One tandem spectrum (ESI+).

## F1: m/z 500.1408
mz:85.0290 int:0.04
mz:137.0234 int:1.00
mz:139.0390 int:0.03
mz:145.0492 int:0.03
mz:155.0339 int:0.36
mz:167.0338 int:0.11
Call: Level 3: related to the [M+NH4]+ ion of [(2R,3S,4S,5R,6S)-6-(3,4-dihydroxybenzoyl)oxy-3,4,5-trihydroxyoxan-2-yl]methyl 3,4-dihydroxybenzoate, O=C(OCC1OC(OC(=O)c2ccc(O)c(O)c2)C(O)C(O)C1O)c1ccc(O)c(O)c1, with +CH2O (+30.0106 Da). So [M+NH4]+ of C21H22O13. The formula is firmer than the structure. Retention 214 s.
Peak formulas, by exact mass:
  167.0338: C8H7O4+
  155.0339: C7H7O4+
  145.0492: C6H9O4+
  139.0390: C7H7O3+
  137.0234: C7H5O3+
  85.0290: C4H5O2+

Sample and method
Organism or sample type: Phormium tenax
Instrument: Orbitrap Fusion
Material: leaf
Setting: botanical garden, adult live plants
Project: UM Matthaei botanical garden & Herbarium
Keywords: Plant peptides
Accession: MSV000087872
